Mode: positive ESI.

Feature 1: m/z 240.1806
103.0758:100[C5H11O2+ (*CCOCCOC)] 147.1017:16[C7H15O3+ (*CCOCCOCCOC)] 223.1541:13[C10H23O5+ loss of NH3]
-> Tetraglyme, COCCOCCOCCOCCOC; C10H22O5, [M+NH4]+. No standard was run. Likely class: Organooxygen compounds. Elutes at 224 s.
Structure candidates for C10H22O5 [M+NH4]+, most likely first: 0.97 Tetraglyme, COCCOCCOCCOCCOC | 0.03 other

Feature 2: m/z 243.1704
86.0970:21[C5H12N+ loss of C7H11NO3] 130.0865:100[C6H12NO2+ loss of C6H11NO] 243.1724:12[precursor]
-> Likely formula C12H22N2O3 ([M+H]+, ion C12H23N2O3+). Likely class: Carboxylic acids and derivatives. Elutes at 224 s.

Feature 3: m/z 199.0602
95.0497:20[C6H7O+ loss of C3H4O4] 109.0288:13[C6H5O2+ loss of C3H6O3] 111.0445:5[C6H7O2+ loss of C3H4O3] 139.0391:100[C7H7O3+ loss of C2H4O2] 157.0496:4[C7H9O4+ loss of C2H2O] 167.0340:25[C8H7O4+ loss of CH4O] 181.0742:5
-> Likely formula C9H10O5 ([M+H]+, ion C9H11O5+). Elutes at 226 s.

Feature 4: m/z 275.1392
85.0654:2[C5H9O+ loss of C10H10N2O2] 86.0970:2[C5H12N+ loss of C10H7NO3] 93.0704:2[C7H9+ loss of C8H10N2O3] 105.0702:1[C8H9+ loss of C7H10N2O3] 107.0860:3[C8H11+ loss of C7H8N2O3] 110.0605:2[C6H8NO+ loss of C9H11NO2] 126.0551:2[C6H8NO2+ loss of C9H11NO] 146.0603:2[C9H8NO+ loss of C6H11NO2] 146.1178:2 150.0914:2[C9H12NO+ loss of C6H7NO2] 214.1228:20[C14H16NO+ loss of CH3NO2] 215.1060:6 215.1371:2 230.1179:3[C14H16NO2+ loss of CH3NO] 243.1121:2 257.1289:9[C15H17N2O2+ loss of H2O] 258.1126:20[C15H16NO3+ loss of NH3] 275.1393:100[precursor]
-> The ion is C15H19N2O3+. Elutes at 230 s.

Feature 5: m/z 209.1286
93.0705:7[C7H9+ loss of C4H8N2O2] 95.0496:6[C6H7O+ loss of C5H10N2O] 107.0861:8[C8H11+ loss of C3H6N2O2] 121.1014:9 124.0762:8[C7H10NO+ loss of C4H7NO] 131.0858:7[C10H11+ loss of CH6N2O2] 135.0808:8[C9H11O+ loss of C2H6N2O] 145.1015:9 149.0964:14[C10H13O+ loss of CH4N2O] 150.0911:8[C9H12NO+ loss of C2H5NO] 163.0753:6[C10H11O2+ loss of CH6N2] 163.1116:7 164.1070:23[C10H14NO+ loss of CH3NO] 177.1025:18[C10H13N2O+ loss of CH4O] 191.1065:9 191.1214:6 192.1021:12[C11H14NO2+ loss of NH3] 209.1293:100[precursor]
-> The ion is C11H17N2O2+. Elutes at 236 s.

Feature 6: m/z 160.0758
85.0653:1 86.0686:1 90.9481:2 112.0761:1 113.9641:8 115.0546:2[C9H7+ loss of CH3NO] 117.0574:2 118.0656:5[C8H8N+ loss of C2H2O] 131.0684:1 131.9744:3 132.0446:10[C8H6NO+ loss of C2H4] 132.0810:20[C9H10N+ loss of CO] 142.0650:7[C10H8N+ loss of H2O] 143.1067:1 145.0521:2 160.0758:100[precursor]
-> The ion is C10H10NO+. Elutes at 236 s.

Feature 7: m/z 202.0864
109.0655:6[C7H9O+ loss of C5H3NO] 111.0445:9[C6H7O2+ loss of C6H5N] 121.1015:7 123.0807:7 123.1171:13 125.0597:5[C7H9O2+ loss of C5H3N] 135.0443:9[C8H7O2+ loss of C4H5N] 143.0723:6 149.0964:6 156.0811:9[C11H10N+ loss of CH2O2] 160.0758:100[C10H10NO+ loss of C2H2O] 167.1068:28 170.0606:8[C11H8NO+ loss of CH4O] 171.0656:5 174.0907:14 184.0760:16[C12H10NO+ loss of H2O] 185.0829:8 202.0862:91[precursor]
-> The ion is C12H12NO2+. Elutes at 238 s.

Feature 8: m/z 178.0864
118.0655:5[C8H8N+ loss of C2H4O2] 132.0446:11[C8H6NO+ loss of C2H6O] 132.0810:24[C9H10N+ loss of CH2O2] 160.0758:100[C10H10NO+ loss of H2O] 178.0865:16[precursor]
-> Likely formula C10H11NO2 ([M+H]+, ion C10H12NO2+). Elutes at 239 s.
Structure candidates for C10H11NO2 [M+H]+, most likely first: 0.06 3-(2-hydroxyethyl)-1,3-dihydroindol-2-one, O=C1Nc2ccccc2C1CCO | 0.06 3-hydroxy-1,3,4,5-tetrahydro-1-benzazepin-2-one, O=C1Nc2ccccc2CCC1O | 0.04 3a-Hydroxyfuroindoline, OC12CCOC1Nc1ccccc12 | 0.03 CC1c2ccccc2NC(=O)C1O (in silico) | 0.81 other

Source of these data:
Source given for the study: environmental samples
MS platform: Q Exactive
Run details: extract: solid-phase extraction, PPL cartridge; material: seawater dissolved organic matter; setting: California Current Ecosystem, open ocean
Data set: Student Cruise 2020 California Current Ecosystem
Tags: DOM, Ocean, CCE
